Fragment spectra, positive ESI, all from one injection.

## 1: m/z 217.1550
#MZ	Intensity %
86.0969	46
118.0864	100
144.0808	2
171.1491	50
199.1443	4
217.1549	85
Main product ions: 171.1491 C9H19N2O+, 118.0864 C5H12NO2+. C10H21N2O3+; most likely C10H20N2O3 as [M+H]+. No structure assigned. Class: Carboxylic acids and derivatives. Estimated probability 0.98. RT 113 s.

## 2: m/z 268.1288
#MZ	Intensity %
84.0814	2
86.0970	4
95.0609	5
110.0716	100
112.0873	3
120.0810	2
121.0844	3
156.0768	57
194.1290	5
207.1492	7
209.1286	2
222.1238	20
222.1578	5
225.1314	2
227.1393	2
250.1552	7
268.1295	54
Fragments: 222.1238 C11H16N3O2+, 156.0768 C6H10N3O2+, 110.0716 C5H8N3+. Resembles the [M+H]+ spectrum of C4:0 N-Acyl Histidine (CCCC(=O)NC(Cc1c[nH]cn1)C(=O)O, m/z 226.1186); the precursor differs by +C2H2O. Ion C12H18N3O4+, neutral C12H17N3O4. The link is tentative. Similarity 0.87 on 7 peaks. RT 115 s.

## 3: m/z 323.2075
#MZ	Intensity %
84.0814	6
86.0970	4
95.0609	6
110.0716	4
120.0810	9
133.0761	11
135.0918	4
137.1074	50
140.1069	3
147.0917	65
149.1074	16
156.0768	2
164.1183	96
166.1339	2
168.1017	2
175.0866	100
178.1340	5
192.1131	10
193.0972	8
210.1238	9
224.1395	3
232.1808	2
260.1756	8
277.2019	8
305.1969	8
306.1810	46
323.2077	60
Main product ions: 306.1810 C16H24N3O3+, 175.0866 C10H11N2O+, 164.1183 C9H14N3+, 149.1074 C9H13N2+, 147.0917 C9H11N2+, 137.1074 C8H13N2+. C16H27N4O3+; most likely C16H26N4O3 as [M+H]+. No structure assigned. Class: Carboxylic acids and derivatives. Estimated probability 0.96. RT 118 s.

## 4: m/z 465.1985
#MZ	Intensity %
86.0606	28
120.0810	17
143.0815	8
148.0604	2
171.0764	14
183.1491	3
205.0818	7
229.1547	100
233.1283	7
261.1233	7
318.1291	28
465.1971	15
Assigned ions: 318.1291 C12H20N3O7+, 229.1547 C11H21N2O3+, 86.0606 C4H8NO+. C21H29N4O8+; most likely C21H28N4O8 as [M+H]+. No structure assigned. Class: Carboxylic acids and derivatives. Estimated probability 0.97. RT 120 s.
Candidates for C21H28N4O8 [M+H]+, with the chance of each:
NC(Cc1ccccc1)C(=O)N1CC(O)CC1C(=O)NCC(=O)NC(CCC(=O)O)C(=O)O (in silico) 0.21
not listed 0.79

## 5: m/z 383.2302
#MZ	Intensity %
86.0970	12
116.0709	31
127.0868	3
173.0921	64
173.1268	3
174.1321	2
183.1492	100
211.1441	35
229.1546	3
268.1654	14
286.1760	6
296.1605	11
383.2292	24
Fragment formulas: 211.1441 C11H19N2O2+, 183.1492 C10H19N2O+, 173.0921 C7H13N2O3+, 116.0709 C5H10NO2+. The ion is C18H31N4O5+. Class: Polypeptides. May be an in-source fragment. Estimated probability 1.00. RT 121 s.

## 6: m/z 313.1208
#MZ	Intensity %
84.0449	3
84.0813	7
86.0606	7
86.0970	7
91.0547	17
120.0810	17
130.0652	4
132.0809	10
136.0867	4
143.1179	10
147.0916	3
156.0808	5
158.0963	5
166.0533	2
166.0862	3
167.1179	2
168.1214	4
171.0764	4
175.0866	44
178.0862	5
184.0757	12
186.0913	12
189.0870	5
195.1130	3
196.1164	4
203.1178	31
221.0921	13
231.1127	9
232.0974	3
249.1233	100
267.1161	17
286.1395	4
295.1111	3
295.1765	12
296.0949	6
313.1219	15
Assigned ions: 249.1233 C13H17N2O3+, 203.1178 C12H15N2O+, 175.0866 C10H11N2O+. C14H21N2O4S+; most likely C14H20N2O4S as [M+H]+. No structure assigned. Class: Carboxylic acids and derivatives. Estimated probability 0.96. RT 122 s.
Candidates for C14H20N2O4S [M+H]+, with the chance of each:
CS(=O)CCC(N)C(=O)NC(Cc1ccccc1)C(=O)O (in silico) 0.22
not listed 0.78

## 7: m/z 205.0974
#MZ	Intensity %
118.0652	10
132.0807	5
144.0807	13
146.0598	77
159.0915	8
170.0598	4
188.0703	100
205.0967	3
Fragment formulas: 188.0703 C11H10NO2+, 146.0598 C9H8NO+, 144.0807 C10H10N+, 118.0652 C8H8N+. Neutral formula C11H12N2O2 ([M+H]+); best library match Tryptophan, SMILES NC(Cc1c[nH]c2ccccc12)C(=O)O. Could also be O=C(O)CNCc1c[nH]c2ccccc12. Belongs to Organoheterocyclic compounds > Indoles and derivatives. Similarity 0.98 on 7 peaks. RT 124 s.

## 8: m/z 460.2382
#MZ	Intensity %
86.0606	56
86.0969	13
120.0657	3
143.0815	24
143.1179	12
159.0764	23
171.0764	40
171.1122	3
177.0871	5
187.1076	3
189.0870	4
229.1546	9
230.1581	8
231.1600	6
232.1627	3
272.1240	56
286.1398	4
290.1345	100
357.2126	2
C19H34N5O8+; most likely C19H33N5O8 as [M+H]+. No structure assigned. Class: Carboxylic acids and derivatives. Estimated probability 0.99. RT 125 s.

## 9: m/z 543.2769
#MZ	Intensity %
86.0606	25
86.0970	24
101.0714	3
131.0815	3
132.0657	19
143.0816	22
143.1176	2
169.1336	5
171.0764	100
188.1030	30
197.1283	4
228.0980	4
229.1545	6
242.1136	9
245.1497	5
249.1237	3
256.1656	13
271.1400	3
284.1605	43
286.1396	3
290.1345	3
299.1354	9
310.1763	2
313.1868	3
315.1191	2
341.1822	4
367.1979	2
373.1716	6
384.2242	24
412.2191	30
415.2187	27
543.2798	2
Peaks explained: 412.2191 C18H30N5O6+, 284.1605 C13H22N3O4+, 171.0764 C7H11N2O3+. C23H39N6O9+; most likely C23H38N6O9 as [M+H]+. No structure assigned. Estimated probability 0.93. RT 125 s.

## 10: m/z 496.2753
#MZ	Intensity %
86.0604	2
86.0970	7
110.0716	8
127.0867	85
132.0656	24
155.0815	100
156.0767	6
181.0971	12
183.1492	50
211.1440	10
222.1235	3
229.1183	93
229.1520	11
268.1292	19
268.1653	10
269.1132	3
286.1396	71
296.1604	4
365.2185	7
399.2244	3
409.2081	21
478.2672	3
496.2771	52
Assigned ions: 229.1183 C10H17N2O4+, 155.0815 C7H11N2O2+. C23H38N5O7+; most likely C23H37N5O7 as [M+H]+. No structure assigned. Class: Polypeptides. Estimated probability 0.99. RT 128 s.
Candidates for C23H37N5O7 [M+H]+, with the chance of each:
CC(C)CC(NC(=O)C1CCCN1)C(=O)NCC(=O)N1CCCC1C(=O)N1CC(O)CC1C(=O)O (in silico) 0.08
CCC(C)C(NC(=O)C1CCCN1)C(=O)NCC(=O)N1CCCC1C(=O)N1CC(O)CC1C(=O)O (in silico) 0.03
not listed 0.89

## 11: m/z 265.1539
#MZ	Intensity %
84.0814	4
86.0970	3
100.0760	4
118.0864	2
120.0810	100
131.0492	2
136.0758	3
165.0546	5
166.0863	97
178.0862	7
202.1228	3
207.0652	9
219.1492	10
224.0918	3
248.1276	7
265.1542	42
Fragments: 248.1276 C14H18NO3+, 219.1492 C13H19N2O+, 166.0863 C9H12NO2+, 120.0810 C8H10N+. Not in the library, but it fragments like Glycyl-L-phenylalanine (NCC(=O)NC(Cc1ccccc1)C(=O)O) offset by +42.0470 = +C3H6. That gives C14H20N2O3 ([M+H]+). The scaffold is a hypothesis. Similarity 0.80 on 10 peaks. RT 131 s.

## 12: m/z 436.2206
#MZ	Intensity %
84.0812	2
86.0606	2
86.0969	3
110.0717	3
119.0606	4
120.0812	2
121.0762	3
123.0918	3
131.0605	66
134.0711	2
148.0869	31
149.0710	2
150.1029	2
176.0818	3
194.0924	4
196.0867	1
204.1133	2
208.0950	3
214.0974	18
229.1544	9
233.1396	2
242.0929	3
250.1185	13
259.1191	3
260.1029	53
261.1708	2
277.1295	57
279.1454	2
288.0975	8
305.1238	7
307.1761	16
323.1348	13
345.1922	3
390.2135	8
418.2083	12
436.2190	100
Fragments: 307.1761 C15H23N4O3+, 277.1295 C13H17N4O3+, 260.1029 C13H14N3O3+, 214.0974 C12H12N3O+, 148.0869 C8H10N3+, 131.0605 C8H7N2+. C20H30N5O6+; most likely C20H29N5O6 as [M+H]+. No structure assigned. Class: Carboxylic acids and derivatives. Estimated probability 0.96. RT 132 s.

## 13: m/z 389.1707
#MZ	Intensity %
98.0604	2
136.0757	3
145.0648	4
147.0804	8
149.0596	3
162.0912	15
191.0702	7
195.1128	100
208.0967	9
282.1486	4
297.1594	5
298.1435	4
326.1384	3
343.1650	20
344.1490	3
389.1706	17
Assigned ions: 343.1650 C19H23N2O4+, 195.1128 C10H15N2O2+. C20H25N2O6+; most likely C20H24N2O6 as [M+H]+. No structure assigned. Class: Carboxylic acids and derivatives. Estimated probability 0.96. RT 132 s.
Candidates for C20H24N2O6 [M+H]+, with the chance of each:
NC(Cc1ccc(OCCOc2ccc(CC(N)C(=O)O)cc2)cc1)C(=O)O 0.14
not listed 0.86

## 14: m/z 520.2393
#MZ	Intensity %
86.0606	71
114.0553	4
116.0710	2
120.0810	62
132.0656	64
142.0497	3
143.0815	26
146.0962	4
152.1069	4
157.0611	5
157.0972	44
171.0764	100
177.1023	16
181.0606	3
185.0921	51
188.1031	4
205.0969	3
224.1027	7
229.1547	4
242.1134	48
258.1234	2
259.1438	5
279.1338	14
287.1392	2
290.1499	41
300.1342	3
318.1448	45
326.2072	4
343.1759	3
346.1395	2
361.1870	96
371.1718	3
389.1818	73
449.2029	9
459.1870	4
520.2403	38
Main product ions: 389.1818 C19H25N4O5+, 171.0764 C7H11N2O3+, 86.0606 C4H8NO+. C24H34N5O8+; most likely C24H33N5O8 as [M+H]+. No structure assigned. Class: Carboxylic acids and derivatives. Estimated probability 0.98. RT 134 s.
Candidates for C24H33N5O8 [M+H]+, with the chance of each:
CC(N)C(=O)N1CC(O)CC1C(=O)NCC(=O)NC(Cc1ccccc1)C(=O)N1CC(O)CC1C(=O)O (in silico) 0.17
not listed 0.83

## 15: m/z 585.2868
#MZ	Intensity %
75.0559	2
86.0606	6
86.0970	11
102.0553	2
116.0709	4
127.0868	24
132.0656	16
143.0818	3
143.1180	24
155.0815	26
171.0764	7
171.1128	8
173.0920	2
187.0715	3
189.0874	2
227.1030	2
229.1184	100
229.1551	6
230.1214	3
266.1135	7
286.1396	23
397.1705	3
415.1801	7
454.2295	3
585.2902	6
Fragments: 229.1184 C10H17N2O4+, 155.0815 C7H11N2O2+, 143.1180 C7H15N2O+. C25H41N6O10+; most likely C25H40N6O10 as [M+H]+. No structure assigned. Class: Polypeptides. Estimated probability 0.98. RT 134 s.

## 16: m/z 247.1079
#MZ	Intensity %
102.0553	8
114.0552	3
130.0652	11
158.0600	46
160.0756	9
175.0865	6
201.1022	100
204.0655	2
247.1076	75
Main product ions: 201.1022 C12H13N2O+, 158.0600 C10H8NO+. C13H15N2O3+; most likely C13H14N2O3 as [M+H]+. No structure assigned. Class: Carboxylic acids and derivatives. Estimated probability 0.86. RT 135 s.

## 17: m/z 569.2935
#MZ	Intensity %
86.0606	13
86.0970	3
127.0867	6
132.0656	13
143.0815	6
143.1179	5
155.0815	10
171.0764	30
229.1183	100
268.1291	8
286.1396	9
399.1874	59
Main product ions: 399.1874 C17H27N4O7+, 229.1183 C10H17N2O4+, 171.0764 C7H11N2O3+, 132.0656 C5H10NO3+. C25H41N6O9+; most likely C25H40N6O9 as [M+H]+. No structure assigned. Estimated probability 0.91. RT 135 s.
Candidates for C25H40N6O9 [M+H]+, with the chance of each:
CC(C)CC(NC(=O)CN)C(=O)N1CC(O)CC1C(=O)NCC(=O)N1CCCC1C(=O)N1CC(O)CC1C(=O)O (in silico) 0.08
CCC(C)C(NC(=O)CN)C(=O)N1CC(O)CC1C(=O)NCC(=O)N1CCCC1C(=O)N1CC(O)CC1C(=O)O (in silico) 0.03
not listed 0.89

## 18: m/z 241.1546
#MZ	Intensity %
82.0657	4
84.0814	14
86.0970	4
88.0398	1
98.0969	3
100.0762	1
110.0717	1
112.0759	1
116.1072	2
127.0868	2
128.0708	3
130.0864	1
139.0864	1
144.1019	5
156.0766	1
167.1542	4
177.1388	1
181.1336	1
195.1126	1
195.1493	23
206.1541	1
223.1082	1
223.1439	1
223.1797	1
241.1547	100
Assigned ions: 195.1493 C11H19N2O+, 167.1542 C10H19N2+, 144.1019 C7H14NO2+, 86.0970 C5H12N+, 84.0814 C5H10N+, 82.0657 C5H8N+. C12H21N2O3+; most likely C12H20N2O3 as [M+H]+. No structure assigned. Class: Carboxylic acids and derivatives. Estimated probability 0.80. RT 139 s.

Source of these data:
Source: Alteromonas
Instrument: Q Exactive
Preparation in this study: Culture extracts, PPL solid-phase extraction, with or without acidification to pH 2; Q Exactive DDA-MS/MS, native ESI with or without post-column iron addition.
Run details: medium: iron-supplemented medium; genotype: wild type; extract: PPL SPE, not acidified
Data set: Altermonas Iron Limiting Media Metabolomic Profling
Keywords: Altermonas, Petrobactin, Siderophores, Metabolomics
MassIVE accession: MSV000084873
